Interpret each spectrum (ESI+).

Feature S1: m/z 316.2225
55.0548 4 C4H7+
70.0654 8 C4H8N+
72.0810 100 C4H10N+
84.0808 15 C5H10N+
86.0965 71 C5H12N+
107.0492 6 C7H7O+
116.0705 26 C5H10NO2+
118.0858 4 C5H12NO2+ loss of C10H18N2O2
125.0231 16 C6H5O3+ loss of C9H25N3O
129.1019 5 C6H13N2O+ loss of C9H17NO3
137.0593 8 C8H9O2+ loss of C7H21N3O2
149.0595 19 C9H9O2+ loss of C6H21N3O2
150.0634 13
154.1228 16 C9H16NO+ loss of C6H14N2O3
156.1017 12 C8H14NO2+ loss of C7H16N2O2
166.1221 5 C10H16NO+ loss of C5H14N2O3
171.1494 67 C9H19N2O+ loss of C6H11NO3
173.1292 15 C8H17N2O2+ loss of C7H13NO2
199.1440 34 C10H19N2O2+ loss of C5H11NO2
199.1801 22 C11H23N2O+ loss of C4H7NO3
217.1550 5 C10H21N2O3+ loss of C5H9NO
220.1332 14 C13H18NO2+ loss of C2H12N2O2
239.1306 4
257.1396 5
262.0188 4
287.9975 22
298.1072 20
298.1638 16
Annotation: Ion C15H30N3O4+, likely [M+H]+ of C15H29N3O4; structure open. (p = 0.94). It comes off at 97 s.
Structure candidates for C15H29N3O4 [M+H]+, most likely first: CC(C)C(N)C(=O)NC(C(=O)NC(C(=O)O)C(C)C)C(C)C (0.25); none of these (0.75)

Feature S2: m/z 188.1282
69.0701 5 C5H9+ loss of C4H9NO3
82.0652 4 C5H8N+ loss of C4H10O3
83.0856 3
84.0805 3
86.0965 4
88.0218 3
93.0699 3
95.0855 8 C7H11+ loss of C2H7NO3
96.0442 5 C5H6NO+ loss of C4H12O2
96.0808 5 C6H10N+ loss of C3H8O3
97.0648 4
110.0602 8 C6H8NO+ loss of C3H10O2
110.0964 38 C7H12N+ loss of C2H6O3
137.9868 5
138.0913 100 C8H12NO+ loss of CH6O2
139.0752 3
139.0947 6
140.1070 12 C8H14NO+ loss of CH4O2
146.0598 4
147.0441 4
156.1019 46 C8H14NO2+ loss of CH4O
165.9817 7
170.1175 57 C9H16NO2+ loss of H2O
171.1209 4
Annotation: Ion C9H18NO3+, likely [M+H]+ of C9H17NO3; structure open. (p = 0.98). It comes off at 128 s.

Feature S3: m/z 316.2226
70.0654 5 C4H8N+
84.0808 5 C5H10N+
86.0965 100 C5H12N+
87.0998 2
123.0440 5 C7H7O2+ loss of C8H23N3O2
126.0911 2
132.1018 11 C6H14NO2+ loss of C9H16N2O2
149.0597 4
154.1225 2
157.1336 76 C8H17N2O+ loss of C7H13NO3
158.1368 3
185.1284 32 C9H17N2O2+ loss of C6H13NO2
203.1393 5 C9H19N2O3+ loss of C6H11NO
245.1859 3
298.1074 3
Annotation: Ion C15H30N3O4+, likely [M+H]+ of C15H29N3O4; structure open. (p = 0.99). It comes off at 161 s.
Structure candidates for C15H29N3O4 [M+H]+, most likely first: Ala-Ile-Ile, CCC(C)C(NC(=O)C(NC(=O)C(C)N)C(C)CC)C(=O)O (0.08); Ala-Ile-Leu, CCC(C)C(NC(=O)C(C)N)C(=O)NC(CC(C)C)C(=O)O (0.06); Ala-Leu-Ile, CCC(C)C(NC(=O)C(CC(C)C)NC(=O)C(C)N)C(=O)O (0.05); Ala-Leu-Leu, CC(C)CC(NC(=O)C(CC(C)C)NC(=O)C(C)N)C(=O)O (0.03); none of these (0.78)

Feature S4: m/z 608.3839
73.0650 2 C4H9O+
87.0441 12 C4H7O2+
89.0597 100 C4H9O2+
90.0629 2
131.0702 4
133.0858 58 C6H13O3+
175.0964 2
177.1120 15 C8H17O4+
221.1384 2 C10H21O5+
Annotation: Formula C26H54O14, ion [M+NH4]+. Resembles HO-PEG13-OH (OCCOCCOCCOCCOCCOCCOCCOCCOCCOCCOCCOCCOCCO) but not peak for peak; possibly an isomer. It comes off at 184 s.

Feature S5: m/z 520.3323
87.0441 8 C4H7O2+
89.0597 100 C4H9O2+ (*CCOCCO)
131.0703 3 C6H11O3+
133.0859 62 C6H13O3+ (*CCOCCOCCO)
177.1121 16 C8H17O4+ (*CCOCCOCCOCCO)
221.1383 2 C10H21O5+ (*CCOCCOCCOCCOCCO)
503.3060 5 C22H47O12+ loss of NH3
Annotation: C22H46O12, seen as [M+NH4]+. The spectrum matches undecaethylene glycol, O(CCO)CCOCCOCCOCCOCCOCCOCCOCCOCCOCCO (MSI level 2). Stereochemistry is not determined. Compound class: Organooxygen compounds. It comes off at 173 s.

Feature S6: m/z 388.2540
87.0441 4
89.0597 100 C4H9O2+ (*CCOCCO)
90.0630 2
133.0859 60 C6H13O3+ (*CCOCCOCCO)
134.0891 2
177.1121 18 C8H17O4+ (*CCOCCOCCOCCO)
221.1384 2
283.1742 3
327.2009 2
371.2275 18 C16H35O9+ loss of NH3
372.2315 2
Annotation: C16H34O9, seen as [M+NH4]+; assigned to Octaethylene glycol, OCCOCCOCCOCCOCCOCCOCCOCCO. Likely class: Organooxygen compounds. (p = 0.90). It comes off at 148 s.
Structure candidates for C16H34O9 [M+NH4]+, most likely first: Octaethylene glycol, OCCOCCOCCOCCOCCOCCOCCOCCO (0.90); none of these (0.10)

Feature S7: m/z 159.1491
55.0547 7 C4H7+ loss of C4H12N2O
57.0339 4 C3H5O+ loss of C5H14N2
60.0812 23 C3H10N+ loss of C5H9NO
69.0701 4 C5H9+ loss of C3H10N2O
70.0654 3 C4H8N+ loss of C4H11NO
74.0602 3 C3H8NO+ loss of C5H11N
83.0492 4 C5H7O+ loss of C3H12N2
86.0601 14 C4H8NO+ (*CNC(=O)CC)
86.0965 100 C5H12N+ (*CCCCCN)
87.0996 3
101.0597 39
103.1229 5 C5H15N2+ (*NCCCCCN)
142.1226 49 C8H16NO+ loss of NH3
143.1262 3
159.1492 44 C8H19N2O+ precursor
Annotation: Neutral formula C8H18N2O ([M+H]+); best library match C3:0 Cadaverine, SMILES CCC(=O)NCCCCCN. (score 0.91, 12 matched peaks). It comes off at 17 s.

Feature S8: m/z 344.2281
70.0653 2
86.0965 2
87.0441 3
89.0597 100 C4H9O2+ (*CCOCCO)
90.0628 2
107.0701 2
133.0859 65 C6H13O3+ (*CCOCCOCCO)
134.0891 2
177.1120 16 C8H17O4+ (*CCOCCOCCOCCO)
239.1490 3
283.1743 2
327.2009 29 C14H31O8+ loss of NH3
328.2054 2
Annotation: C14H30O8, seen as [M+NH4]+; assigned to heptaethylene glycol, OCCOCCOCCOCCOCCOCCOCCO. Likely class: Organooxygen compounds. (p = 0.96). It comes off at 132 s.
Structure candidates for C14H30O8 [M+NH4]+, most likely first: heptaethylene glycol, OCCOCCOCCOCCOCCOCCOCCO (0.96); none of these (0.04)

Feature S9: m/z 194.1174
58.0656 12 C3H8N+ loss of C8H8O2
59.0495 1
84.0809 1
89.0597 8
107.0489 3 C7H7O+ loss of C4H9NO
118.9549 1
135.0440 45 C8H7O2+ loss of C3H9N
136.0477 3
138.0661 8
141.9703 3
142.9788 5
149.0598 3 C9H9O2+ loss of C2H7N
153.0541 3
154.1226 10
170.9731 9
176.1046 2
177.0550 2
194.1174 100 C11H16NO2+ precursor
Annotation: Composition C11H16NO2+; not identified further. (p = 0.99). It comes off at 83 s.
Structure candidates, most likely first: 4-[2-(methylamino)propyl]benzoic acid, CNC(C)Cc1ccc(C(=O)O)cc1 as [M+H]+ (0.06); 3,4-Methylenedioxy-N-methylamphetamine (MDMA), CNC(C)Cc1ccc2c(c1)OCO2 as [M+H]+ (0.06); (4-carboxyphenyl)methyl-trimethylazanium, C[N+](C)(C)Cc1ccc(C(=O)O)cc1 as [M]+ (0.05); none of these (0.83)

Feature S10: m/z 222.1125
53.9068 1
57.0703 2 C4H9+ loss of C8H7NO3
58.0656 44 C3H8N+ loss of C9H8O3
58.9968 2
59.0732 3
60.0811 3 C3H10N+ loss of C9H6O3
73.0286 2 C3H5O2+ loss of C9H11NO
83.0853 2 C6H11+ loss of C6H5NO3
90.9765 2
91.0540 14 C7H7+ loss of C5H9NO3
107.0857 3 C8H11+ loss of C4H5NO3
111.9680 3
119.0493 41 C8H7O+ loss of C4H9NO2
120.0526 3
135.0438 10 C8H7O2+ loss of C4H9NO
149.0243 3 C8H5O3+ loss of C4H11N
153.9802 3
163.0387 14 C9H7O3+ loss of C3H9N
176.9805 3
178.1226 43 C11H16NO+ loss of CO2
198.9784 4
199.9974 8
222.1125 100 C12H16NO3+ precursor
Annotation: Composition C12H16NO3+; not identified further. (p = 1.00). It comes off at 10 s.
Structure candidates for C12H16NO3 [M]+, most likely first: C[N+](C)(C)CC(=O)c1ccc(C(=O)O)cc1 (in silico) (0.09); C[N+](C)(C)C(C(=O)O)C(=O)c1ccccc1 (in silico) (0.07); none of these (0.84)

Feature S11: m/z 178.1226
58.0656 17 C3H8N+ loss of C8H8O
59.0733 1
88.0216 1
91.0542 11 C7H7+ loss of C4H9NO
118.0862 3
119.0492 43 C8H7O+ loss of C3H9N
120.0526 2
155.9745 2
178.1226 100 C11H16NO+ precursor
Annotation: Composition C11H16NO+; not identified further. Likely class: Benzene and substituted derivatives. (p = 1.00). It comes off at 75 s.
Structure candidates for C11H16NO [M]+, most likely first: (3-formylphenyl)methyl-trimethylazanium, C[N+](C)(C)Cc1cccc(C=O)c1 (0.34); (2-formylphenyl)methyl-trimethylazanium, C[N+](C)(C)Cc1ccccc1C=O (0.27); trimethyl(phenacyl)azanium, C[N+](C)(C)CC(=O)c1ccccc1 (0.16); (4-formylphenyl)methyl-trimethylazanium, C[N+](C)(C)Cc1ccc(C=O)cc1 (0.04); none of these (0.19)

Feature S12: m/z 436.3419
57.0704 11 C4H9+
70.0653 2
71.0859 18 C5H11+
84.0808 9
86.0964 3
89.0599 3
130.0864 2
149.0234 100 C8H5O3+
150.0267 4
155.0702 3
167.0336 18 C8H7O4+
172.1331 5 C9H18NO2+
220.0511 2
224.8570 2
332.9456 3
Annotation: Ion C26H46NO4+, likely [M+NH4]+ of C26H42O4; structure open. Likely class: Benzene and substituted derivatives. (p = 0.98). It comes off at 68 s.

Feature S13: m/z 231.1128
60.0561 4
69.0701 2
70.0656 3
72.0810 15
74.0239 2 C2H4NO2+ loss of C11H11N
84.0444 4
84.0808 5
85.0641 2
86.0966 4
102.0548 3 C4H8NO2+ loss of C9H7N
121.0647 3
125.0235 11
130.0507 6
130.0647 14 C9H8N+ loss of C4H7NO2
132.1020 6
144.0810 42 C10H10N+ loss of C3H5NO2
146.0600 6 C9H8NO+ loss of C4H7NO
148.0603 6
148.0934 2
154.0651 4 C11H8N+ loss of C2H7NO2
158.0966 100 C11H12N+ loss of C2H3NO2
159.1001 4
168.0806 15 C12H10N+ loss of CH5NO2
185.1065 4 C12H13N2+ loss of CH2O2
188.0708 29 C11H10NO2+ loss of C2H5N
208.9548 11
214.0870 22 C13H12NO2+ loss of NH3
231.1146 36 C13H15N2O2+ precursor
Annotation: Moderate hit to Tetrahydroharman-3-carboxylic acid, CC1NC(C(=O)O)Cc2c1[nH]c1ccccc21; C13H14N2O2 as [M+H]+. The formula is firmer than the structure. Belongs to Alkaloids and derivatives > Harmala alkaloids. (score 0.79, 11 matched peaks). It comes off at 103 s.

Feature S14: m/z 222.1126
58.0655 33 C3H8N+ loss of C9H8O3
60.0811 3 C3H10N+ loss of C9H6O3
69.0702 3 C5H9+ loss of C7H7NO3
70.0654 3 C4H8N+ loss of C8H8O3
81.0335 2 C5H5O+ loss of C7H11NO2
84.0809 12 C5H10N+ loss of C7H6O3
86.0963 4 C5H12N+ loss of C7H4O3
91.0541 13 C7H7+ loss of C5H9NO3
104.0528 3
110.0598 2 C6H8NO+ loss of C6H8O2
119.0492 33 C8H7O+ loss of C4H9NO2
135.0438 16 C8H7O2+ loss of C4H9NO
149.0594 3 C9H9O2+ loss of C3H7NO
159.1020 2
161.0963 3 C11H13O+ loss of CH3NO2
163.0388 15 C9H7O3+ loss of C3H9N
163.1234 5
174.0749 3
176.0718 4
176.9808 4
177.0547 10 C10H9O3+ loss of C2H7N
178.1223 43 C11H16NO+ loss of CO2
194.0809 3 C10H12NO3+ loss of C2H4
199.9966 4
204.0645 2
204.0995 3
205.0490 10
222.1126 100 C12H16NO3+ precursor
Annotation: Composition C12H16NO3+; not identified further. (p = 1.00). It comes off at 70 s.

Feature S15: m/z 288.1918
70.0654 8 C4H8N+
72.0811 36 C4H10N+
84.0810 9 C5H10N+
86.0965 67 C5H12N+
90.9769 6
116.0705 7 C5H10NO2+ loss of C8H16N2O2
118.0861 7 C5H12NO2+ loss of C8H14N2O2
129.1022 100 C6H13N2O+ loss of C7H13NO3
132.1019 13 C6H14NO2+ loss of C7H12N2O2
143.1180 69 C7H15N2O+ loss of C6H11NO3
157.0974 24 C7H13N2O2+ loss of C6H13NO2
171.1130 18 C8H15N2O2+ loss of C5H11NO2
176.0933 2
223.1532 4
Annotation: Ion C13H26N3O4+, likely [M+H]+ of C13H25N3O4; structure open. Likely class: Carboxylic acids and derivatives. (p = 0.95). It comes off at 118 s.
Structure candidates for C13H25N3O4 [M+H]+, most likely first: Gly-Val-Leu, CC(C)CC(NC(=O)C(NC(=O)CN)C(C)C)C(=O)O (0.32); Gly-Val-Ile, CCC(C)C(NC(=O)C(NC(=O)CN)C(C)C)C(=O)O (0.07); none of these (0.61)

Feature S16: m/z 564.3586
87.0441 11 C4H7O2+
89.0597 100 C4H9O2+ (*CCOCCO)
90.0630 2
131.0703 3 C6H11O3+
133.0859 61 C6H13O3+ (*CCOCCOCCO)
175.0965 2 C8H15O4+
177.1122 16 C8H17O4+ (*CCOCCOCCOCCO)
221.1384 3 C10H21O5+ (*CCOCCOCCOCCOCCO)
547.3327 3 C24H51O13+ loss of NH3
Annotation: Putatively dodecaethylene glycol (C24H50O13, [M+NH4]+): OCCOCCOCCOCCOCCOCCOCCOCCOCCOCCOCCOCCO. Belongs to Organic oxygen compounds > Organooxygen compounds. It comes off at 179 s.

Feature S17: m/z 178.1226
58.0656 17 C3H8N+ loss of C8H8O
59.0735 1
81.0337 1
84.0809 1
88.0217 2
91.0542 11 C7H7+ loss of C4H9NO
118.0865 2
119.0492 41 C8H7O+ loss of C3H9N
120.0524 2
131.9740 1
138.0547 1
147.0438 1
155.9746 3
178.1227 100 C11H16NO+ precursor
Annotation: Composition C11H16NO+; not identified further. Likely class: Benzene and substituted derivatives. (p = 1.00). It comes off at 42 s.
Structure candidates for C11H16NO [M]+, most likely first: (3-formylphenyl)methyl-trimethylazanium, C[N+](C)(C)Cc1cccc(C=O)c1 (0.18); (2-formylphenyl)methyl-trimethylazanium, C[N+](C)(C)Cc1ccccc1C=O (0.18); trimethyl(phenacyl)azanium, C[N+](C)(C)CC(=O)c1ccccc1 (0.16); (4-formylphenyl)methyl-trimethylazanium, C[N+](C)(C)Cc1ccc(C=O)cc1 (0.04); none of these (0.44)

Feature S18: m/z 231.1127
72.0811 8
74.0239 3 C2H4NO2+ loss of C11H11N
81.0337 6
84.0809 13
86.0965 5
113.0232 2
130.0652 16 C9H8N+ indolylmethyl (quinolinium)
144.0804 8 C10H10N+ loss of C3H5NO2
146.0606 11 C9H8NO+ loss of C4H7NO
154.0651 6 C11H8N+ loss of C2H7NO2
158.0964 100 C11H12N+ loss of C2H3NO2
159.0998 6
168.0810 20 C12H10N+ loss of CH5NO2
184.0964 2
188.0705 29 C11H10NO2+ loss of C2H5N
208.9550 3
214.0861 31 C13H12NO2+ loss of NH3
231.1143 25 C13H15N2O2+ precursor
Annotation: Neutral formula C13H14N2O2 ([M+H]+); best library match Tetrahydroharman-3-carboxylic acid, SMILES [nH]1c2c(c3ccccc13)CC(C(=O)O)NC2C. Class: Alkaloids and derivatives > Harmala alkaloids. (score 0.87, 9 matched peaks). It comes off at 132 s.

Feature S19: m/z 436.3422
57.0704 13 C4H9+
70.0655 2
71.0857 20 C5H11+
84.0809 5
86.0966 4
104.0455 2
130.0868 2
136.0605 2
140.0691 3
149.0235 100 C8H5O3+
150.0269 2
155.0700 3
159.8109 2
167.0338 20 C8H7O4+
226.0112 2
Annotation: Ion C26H46NO4+, likely [M+NH4]+ of C26H42O4; structure open. Likely class: Benzene and substituted derivatives. (p = 0.98). It comes off at 100 s.

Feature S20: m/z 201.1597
57.0339 2 C3H5O+ loss of C7H16N2O
72.0446 5 C3H6NO+ loss of C7H15NO
86.0602 3 C4H8NO+ loss of C6H13NO
86.0965 74 C5H12N+ loss of C5H9NO2
128.1070 62 C7H14NO+ loss of C3H7NO
129.1105 2
142.1227 27 C8H16NO+ (*CCCCCNC(=O)CC)
145.1336 100 C7H17N2O+ (*NCCCCCNC(C)=O)
146.1373 4
159.1492 29 C8H19N2O+ loss of C2H2O
183.1492 3 C10H19N2O+ loss of H2O
201.1597 34 C10H21N2O2+ precursor
Annotation: [M+H]+ of C10H20N2O2; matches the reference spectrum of CCC(=O)NCCCCCNC(C)=O. It comes off at 77 s.

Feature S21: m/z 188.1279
60.0448 4 C2H6NO+ loss of C7H12O2
70.0654 6 C4H8N+ loss of C5H10O3
72.0810 45 C4H10N+ loss of C5H8O3
84.0444 8 C4H6NO+ loss of C5H12O2
84.0808 19 C5H10N+ loss of C4H8O3
86.0964 8 C5H12N+ loss of C4H6O3
88.0393 4 C3H6NO2+ loss of C6H12O
93.0699 27 C7H9+ loss of C2H9NO3
107.0855 9 C8H11+ loss of CH7NO3
111.0803 4 C7H11O+ loss of C2H7NO2
114.0549 13 C5H8NO2+ loss of C4H10O
115.0502 12
116.0706 13 C5H10NO2+ loss of C4H8O
118.0862 35 C5H12NO2+ loss of C4H6O
126.0913 4 C7H12NO+ loss of C2H6O2
128.0705 5 C6H10NO2+ loss of C3H8O
129.1022 5
130.0862 8 C6H12NO2+ loss of C3H6O
135.0804 12 C9H11O+ loss of 2 H2O + NH3
142.0499 21
142.0862 16 C7H12NO2+ loss of C2H6O
142.1226 6 C8H16NO+ loss of CH2O2
143.1178 11
147.1126 4
152.1069 23 C9H14NO+ loss of 2 H2O
153.0910 25 C9H13O2+ loss of H2O + NH3
170.1175 39 C9H16NO2+ loss of H2O
188.1283 100 C9H18NO3+ precursor
Annotation: Ion C9H18NO3+, likely [M+H]+ of C9H17NO3; structure open. (p = 0.82). It comes off at 21 s.

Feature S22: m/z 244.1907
55.0183 2 C3H3O+ loss of C10H23NO2
70.0654 2 C4H8N+ loss of C9H18O3
72.0810 4 C4H10N+ loss of C9H16O3
84.0806 2 C5H10N+ loss of C8H16O3
86.0965 4 C5H12N+ loss of C8H14O3
90.0915 2 C4H12NO+ loss of C9H14O2
93.0696 1 C7H9+ loss of C6H17NO3
95.0854 4 C7H11+ loss of C6H15NO3
96.0444 6 C5H6NO+ loss of C8H20O2
103.0543 5 C8H7+ loss of C5H19NO3
107.0490 3 C7H7O+ loss of C6H19NO2
109.1009 1
119.0856 3 C9H11+ loss of C4H15NO3
120.0807 1
131.0491 6
137.0963 4
154.1225 7 C9H16NO+ loss of C4H10O2
155.1070 1
155.1260 1
166.1222 2 C10H16NO+ loss of C3H10O2
208.1349 5
208.1696 32 C13H22NO+ loss of 2 H2O
209.1366 2
209.1728 3
226.1805 3 C13H24NO2+ loss of H2O
244.1906 100 C13H26NO3+ precursor
Annotation: Ion C13H26NO3+, likely [M+H]+ of C13H25NO3; structure open. (p = 0.82). It comes off at 130 s.
Structure candidates for C13H25NO3 [M+H]+, most likely first: CCC(O)CNCC1(CC(=O)O)CCCCC1 (in silico) (0.10); none of these (0.90)

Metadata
Source: Homo sapiens
MS platform: Q Exactive
Study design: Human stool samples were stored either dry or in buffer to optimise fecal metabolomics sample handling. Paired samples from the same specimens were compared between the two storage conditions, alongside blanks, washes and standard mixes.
Sample metadata: method: C18 RP UHPLC positive, Q Exactive; material: stool; treatment: stored dry (no buffer)
Project: Neurogerm Core buffer-stored samples.
MassIVE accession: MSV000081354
